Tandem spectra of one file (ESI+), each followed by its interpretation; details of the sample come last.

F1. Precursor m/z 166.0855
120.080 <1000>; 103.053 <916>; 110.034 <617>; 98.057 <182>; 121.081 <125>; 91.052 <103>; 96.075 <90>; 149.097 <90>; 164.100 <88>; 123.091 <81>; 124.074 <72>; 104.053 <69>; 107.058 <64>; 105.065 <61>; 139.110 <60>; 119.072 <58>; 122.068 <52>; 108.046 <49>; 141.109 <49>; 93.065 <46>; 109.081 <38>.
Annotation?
Phenylalanine, NC(Cc1ccccc1)C(=O)O; C9H11NO2, [M+H]+. No standard was run. Retention 0.6 min.
Ranked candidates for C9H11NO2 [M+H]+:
  Phenylalanine, NC(Cc1ccccc1)C(=O)O: 92%
  something else: 8%
Peak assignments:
  103.053: C8H7+ (CH5NO2 lost)
  108.046: C6H6NO+ (C3H6O lost)
  120.080: C8H10N+ phenylalanine immonium

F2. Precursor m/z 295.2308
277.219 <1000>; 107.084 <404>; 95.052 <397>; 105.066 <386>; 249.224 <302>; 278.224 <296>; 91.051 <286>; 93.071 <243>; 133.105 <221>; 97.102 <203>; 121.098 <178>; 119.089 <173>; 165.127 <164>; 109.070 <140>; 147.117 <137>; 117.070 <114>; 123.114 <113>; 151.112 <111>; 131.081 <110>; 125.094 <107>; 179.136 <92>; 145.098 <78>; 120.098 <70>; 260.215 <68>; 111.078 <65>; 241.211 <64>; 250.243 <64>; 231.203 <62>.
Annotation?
Ion formula C18H31O3+; adduct and structure open. Retention 5.7 min.
Peak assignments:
  93.071: C7H9+
  97.102: C7H13+ (C11H18O3 lost)
  107.084: C8H11+ (C10H20O3 lost)
  117.070: C9H9+ (C9H22O3 lost)
  147.117: C11H15+ (C7H16O3 lost)
  151.112: C10H15O+ (C8H16O2 lost)
  165.127: C11H17O+ (C7H14O2 lost)
  249.224: C17H29O+ (CH2O2 lost)
  277.219: C18H29O2+ (H2O lost)

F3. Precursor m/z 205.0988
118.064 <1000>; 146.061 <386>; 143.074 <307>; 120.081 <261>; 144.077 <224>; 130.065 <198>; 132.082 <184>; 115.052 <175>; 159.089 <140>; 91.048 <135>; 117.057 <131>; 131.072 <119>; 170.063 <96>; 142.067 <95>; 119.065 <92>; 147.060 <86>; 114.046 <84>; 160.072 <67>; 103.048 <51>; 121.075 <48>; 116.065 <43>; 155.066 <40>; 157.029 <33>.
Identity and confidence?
[M+H]+ of C11H12N2O2. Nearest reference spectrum Tryptophan, NC(Cc1c[nH]c2ccccc12)C(=O)O; the fit is partial, so an isomer is as likely. Retention 1.1 min.
Peak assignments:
  118.064: C8H8N+ (C3H5NO2 lost)
  130.065: C9H8N+ (C2H5NO2 lost)
  132.082: C9H10N+ (C2H3NO2 lost)
  142.067: C10H8N+ (CH5NO2 lost)
  146.061: C9H8NO+ (C2H5NO lost)

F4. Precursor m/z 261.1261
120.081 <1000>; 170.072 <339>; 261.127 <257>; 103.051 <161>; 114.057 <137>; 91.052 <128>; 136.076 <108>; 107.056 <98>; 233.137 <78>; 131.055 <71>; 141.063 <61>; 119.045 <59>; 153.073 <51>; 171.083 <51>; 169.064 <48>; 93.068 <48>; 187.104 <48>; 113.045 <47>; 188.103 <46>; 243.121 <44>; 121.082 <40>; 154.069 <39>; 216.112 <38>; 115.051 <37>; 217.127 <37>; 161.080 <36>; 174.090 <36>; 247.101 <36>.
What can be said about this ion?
C14H17N2O3+; most likely C14H16N2O3 as [M+H]+. No structure assigned. Retention 1.8 min.
Peak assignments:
  91.052: C2H7N2O2+ (C12H10O lost)
  93.068: C7H9+ (C7H8N2O3 lost)
  103.051: C3H7N2O2+ (C11H10O lost)
  119.045: C3H7N2O3+ (C11H10 lost)
  120.081: C8H10N+ (C6H7NO3 lost)
  136.076: C8H10NO+ (C6H7NO2 lost)
  169.064: C12H9O+ (C2H8N2O2 lost)
  261.127: precursor

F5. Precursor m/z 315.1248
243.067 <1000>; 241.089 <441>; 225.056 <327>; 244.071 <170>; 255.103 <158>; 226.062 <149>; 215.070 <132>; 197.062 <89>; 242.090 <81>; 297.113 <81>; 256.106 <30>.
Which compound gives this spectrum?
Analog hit: Metamycin A | CC(=O)C1c2cc3cccc(O)c3c(O)c2C(=O)CC1(O)C(C)C | [M+H]+ | delta -14.0157 | -CH2. So [M+H]+ of C18H18O5. Treat the relationship as a lead only. Retention 4.0 min.
Peak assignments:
  215.070: C13H11O3+ (C5H8O2 lost)
  225.056: C14H9O3+ (C4H10O2 lost)
  241.089: C15H13O3+ (C3H6O2 lost)
  243.067: C14H11O4+ (C4H8O lost)
  255.103: C16H15O3+ (C2H4O2 lost)
  297.113: C18H17O4+ (H2O lost)

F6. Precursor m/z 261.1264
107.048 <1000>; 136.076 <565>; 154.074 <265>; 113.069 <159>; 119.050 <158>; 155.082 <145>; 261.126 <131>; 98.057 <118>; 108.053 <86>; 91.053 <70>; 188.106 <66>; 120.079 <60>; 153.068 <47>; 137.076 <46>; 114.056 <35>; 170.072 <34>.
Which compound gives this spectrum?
cyclo(tyrosyl-prolyl), O=C1NC(Cc2ccc(O)cc2)C(=O)N2CCCC12 or a close isomer (C14H16N2O3, [M+H]+). Likely class: Carboxylic acids and derivatives. Retention 1.4 min.
Ranked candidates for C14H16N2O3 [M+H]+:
  cyclo(tyrosyl-prolyl), O=C1NC(Cc2ccc(O)cc2)C(=O)N2CCCC12: 91%
  something else: 9%
Peak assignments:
  91.053: C7H7+ (C7H10N2O3 lost)
  107.048: C7H7O+ (C7H10N2O2 lost)
  119.050: C8H7O+ (C6H10N2O2 lost)
  120.079: C8H10N+ (C6H7NO3 lost)
  136.076: C8H10NO+ (C6H7NO2 lost)
  153.068: C7H9N2O2+ (C7H8O lost)
  155.082: C7H11N2O2+ (C7H6O lost)
  188.106: C12H14NO+ (C2H3NO2 lost)
  261.126: precursor

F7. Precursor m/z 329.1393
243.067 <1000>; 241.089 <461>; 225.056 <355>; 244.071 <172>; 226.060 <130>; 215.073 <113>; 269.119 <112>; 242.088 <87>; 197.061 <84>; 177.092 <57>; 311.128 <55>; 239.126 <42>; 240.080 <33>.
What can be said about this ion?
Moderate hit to Metamycin A, c1(O)cccc2cc3c(c(O)c12)C(=O)CC(O)(C(C)C)C3C(C)=O; C19H20O5 as [M+H]+. The formula is firmer than the structure. Class: Benzenoids / Naphthalenes. Retention 4.4 min.
Peak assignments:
  215.073: C13H11O3+ (C6H10O2 lost)
  225.056: C14H9O3+ (C5H12O2 lost)
  241.089: C15H13O3+ (C4H8O2 lost)
  243.067: C14H11O4+ (C5H10O lost)
  269.119: C17H17O3+ (C2H4O2 lost)
  311.128: C19H19O4+ (H2O lost)

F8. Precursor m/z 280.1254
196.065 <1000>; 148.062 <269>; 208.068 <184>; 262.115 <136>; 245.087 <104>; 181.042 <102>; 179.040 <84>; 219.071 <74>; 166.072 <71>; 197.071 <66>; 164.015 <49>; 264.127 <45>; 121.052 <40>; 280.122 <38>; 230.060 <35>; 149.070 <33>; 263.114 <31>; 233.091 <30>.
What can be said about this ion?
C12H18N5OS+; most likely C12H17N5OS as [M+H]+. No structure assigned. Retention 2.8 min.
Ranked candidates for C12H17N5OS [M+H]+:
  CSc1nc(NCC=C(C)CO)c2c(ncn2C)n1: 15%
  something else: 85%
Peak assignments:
  121.052: C5H5N4+ (C7H13NOS lost)
  148.062: C6H6N5+ (C6H12OS lost)
  166.072: C6H8N5O+ (C6H10S lost)
  179.040: C7H7N4S+ (C5H11NO lost)
  196.065: C7H10N5S+ (C5H8O lost)
  219.071: C10H11N4S+ (C2H7NO lost)
  245.087: C12H13N4S+ (H2O + NH3 lost)
  262.115: C12H16N5S+ (H2O lost)
  280.122: precursor

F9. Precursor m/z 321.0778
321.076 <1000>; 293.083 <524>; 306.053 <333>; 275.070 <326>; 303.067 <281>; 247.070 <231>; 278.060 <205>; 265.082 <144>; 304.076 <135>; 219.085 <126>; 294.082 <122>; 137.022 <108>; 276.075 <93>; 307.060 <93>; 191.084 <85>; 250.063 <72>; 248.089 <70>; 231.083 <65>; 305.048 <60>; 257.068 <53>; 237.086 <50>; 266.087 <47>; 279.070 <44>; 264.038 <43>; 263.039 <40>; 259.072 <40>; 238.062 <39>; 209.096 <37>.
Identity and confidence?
Ion formula C19H13O5+; adduct and structure open. This ion alone may not settle the call. Retention 4.0 min.
Peak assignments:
  137.022: C7H5O3+ (C12H8O2 lost)
  191.084: C15H11+ (C4H2O5 lost)
  231.083: C17H11O+ (C2H2O4 lost)
  275.070: C18H11O3+ (CH2O2 lost)
  293.083: C18H13O4+ (CO lost)
  303.067: C19H11O4+ (H2O lost)
  307.060: C18H11O5+ (CH2 lost)
  321.076: precursor

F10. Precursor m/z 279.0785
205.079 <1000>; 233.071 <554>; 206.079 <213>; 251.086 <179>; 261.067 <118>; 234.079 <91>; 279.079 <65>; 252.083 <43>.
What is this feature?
C16H11N2O3+; most likely C16H10N2O3 as [M+H]+. No structure assigned. Retention 3.6 min.
Ranked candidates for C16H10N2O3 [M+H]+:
  1-(furan-3-yl)-9H-pyrido[3,4-b]indole-3-carboxylic acid, O=C(O)c1cc2c([nH]c3ccccc32)c(-c2ccoc2)n1: 17%
  Dehydroxymethylflazine, O=C(O)c1cc2c([nH]c3ccccc32)c(-c2ccco2)n1: 15%
  something else: 68%
Peak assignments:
  205.079: C14H9N2+ (C2H2O3 lost)
  233.071: C15H9N2O+ (CH2O2 lost)
  261.067: C16H9N2O2+ (H2O lost)
  279.079: precursor

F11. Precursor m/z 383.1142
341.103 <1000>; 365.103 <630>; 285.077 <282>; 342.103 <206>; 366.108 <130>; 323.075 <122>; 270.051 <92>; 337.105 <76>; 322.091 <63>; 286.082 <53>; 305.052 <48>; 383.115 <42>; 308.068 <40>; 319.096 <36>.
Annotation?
C21H19O7+; most likely C21H18O7 as [M+H]+. No structure assigned. Retention 3.4 min.
Peak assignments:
  285.077: C16H13O5+ (C5H6O2 lost)
  337.105: C20H17O5+ (CH2O2 lost)
  341.103: C19H17O6+ (C2H2O lost)
  365.103: C21H17O6+ (H2O lost)
  383.115: precursor

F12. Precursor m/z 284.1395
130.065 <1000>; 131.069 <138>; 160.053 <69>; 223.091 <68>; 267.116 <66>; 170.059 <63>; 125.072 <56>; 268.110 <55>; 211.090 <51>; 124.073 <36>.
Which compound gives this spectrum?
Tentative: cyclo(L-Trp-L-Pro) (C16H17N3O2, [M+H]+), O=C1NC(Cc2c[nH]c3ccccc23)C(=O)N2CCCC12, or a close isomer. Class: Carboxylic acids and derivatives. Retention 2.2 min.
Peak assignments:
  125.072: C6H9N2O+ (C10H9NO lost)
  130.065: C9H8N+ (C7H10N2O2 lost)
  170.059: C11H8NO+ (C5H10N2O lost)

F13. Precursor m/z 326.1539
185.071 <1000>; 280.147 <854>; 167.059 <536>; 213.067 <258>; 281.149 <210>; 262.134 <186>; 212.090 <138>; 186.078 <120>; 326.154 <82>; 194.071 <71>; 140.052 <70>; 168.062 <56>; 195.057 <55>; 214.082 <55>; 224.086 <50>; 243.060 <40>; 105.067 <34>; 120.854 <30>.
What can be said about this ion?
C18H20N3O3+; most likely C18H19N3O3 as [M+H]+. No structure assigned. Retention 4.8 min.
Ranked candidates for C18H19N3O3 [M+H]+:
  CCC(C)C(NC(=O)c1cc2c(cn1)[nH]c1ccccc12)C(=O)O: 12%
  CCC(C)C(NC(=O)c1nccc2c1[nH]c1ccccc12)C(=O)O (in silico): 9%
  CC(C)CC(NC(=O)c1cc2c(cn1)[nH]c1ccccc12)C(=O)O: 5%
  something else: 74%
Peak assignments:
  167.059: C11H7N2+ (C7H13NO3 lost)
  185.071: C11H9N2O+ (C7H11NO2 lost)
  194.071: C12H8N3+ (C6H12O3 lost)
  195.057: C12H7N2O+ (C6H13NO2 lost)
  213.067: C12H9N2O2+ (C6H11NO lost)
  262.134: C17H16N3+ (CH2O2 + H2O lost)
  280.147: C17H18N3O+ (CH2O2 lost)
  326.154: precursor

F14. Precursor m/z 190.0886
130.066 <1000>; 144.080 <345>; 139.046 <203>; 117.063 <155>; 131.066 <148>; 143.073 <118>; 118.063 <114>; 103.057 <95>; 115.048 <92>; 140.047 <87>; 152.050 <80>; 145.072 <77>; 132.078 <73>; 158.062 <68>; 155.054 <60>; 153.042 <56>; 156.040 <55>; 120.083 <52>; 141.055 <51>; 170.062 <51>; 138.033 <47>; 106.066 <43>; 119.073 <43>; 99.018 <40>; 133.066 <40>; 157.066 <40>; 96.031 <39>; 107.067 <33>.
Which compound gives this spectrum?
C11H12NO2+; most likely C11H11NO2 as [M+H]+. No structure assigned. Retention 0.9 min.
Peak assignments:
  106.066: C7H8N+ (C4H4O2 lost)
  130.066: C9H8N+ (C2H4O2 lost)
  133.066: C9H9O+ (C2H3NO lost)
  144.080: C10H10N+ (CH2O2 lost)
  158.062: C10H8NO+ (CH4O lost)

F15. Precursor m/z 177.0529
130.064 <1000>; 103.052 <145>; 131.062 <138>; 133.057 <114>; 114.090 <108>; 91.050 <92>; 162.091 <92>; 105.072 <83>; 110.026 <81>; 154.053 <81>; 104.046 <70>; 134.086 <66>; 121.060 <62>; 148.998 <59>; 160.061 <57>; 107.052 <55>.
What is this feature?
Ion formula C8H10NaO3+; adduct and structure open. This ion alone may not settle the call. Retention 2.4 min.

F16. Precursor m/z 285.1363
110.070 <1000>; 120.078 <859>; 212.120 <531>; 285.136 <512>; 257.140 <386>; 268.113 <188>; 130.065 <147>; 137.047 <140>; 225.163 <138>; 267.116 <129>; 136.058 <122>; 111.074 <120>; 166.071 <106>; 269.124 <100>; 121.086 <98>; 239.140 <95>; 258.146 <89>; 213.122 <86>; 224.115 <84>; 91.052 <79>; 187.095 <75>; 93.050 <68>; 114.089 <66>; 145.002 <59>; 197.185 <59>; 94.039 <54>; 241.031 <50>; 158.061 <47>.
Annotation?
Ion formula C15H17N4O2+; adduct and structure open. Likely class: Carboxylic acids and derivatives. Retention 1.0 min.
Ranked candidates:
  CYCLO(-HIS-PHE), O=C1NC(Cc2cnc[nH]2)C(=O)NC1Cc1ccccc1 as [M+H]+: 49%
  Phe-his, NC(Cc1ccccc1)C(=O)NC(Cc1cnc[nH]1)C(=O)O as [M+H-H2O]+: 14%
  something else: 37%
Peak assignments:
  91.052: C7H7+ (C8H10N4O2 lost)
  94.039: C4H4N3+ (C11H13NO2 lost)
  110.070: C5H8N3+ (C10H9NO2 lost)
  120.078: C3H10N3O2+ (C12H7N lost)
  130.065: C9H8N+ (C6H9N3O2 lost)
  137.047: C5H5N4O+ (C10H12O lost)
  158.061: C10H8NO+ (C5H9N3O lost)
  257.140: C14H17N4O+ (CO lost)
  285.136: precursor

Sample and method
Species named by the depositors: Actinomyces
MS platform: micrOTOF-Q II
Project: Marine Actinos including LomC and Lym standards
Accession: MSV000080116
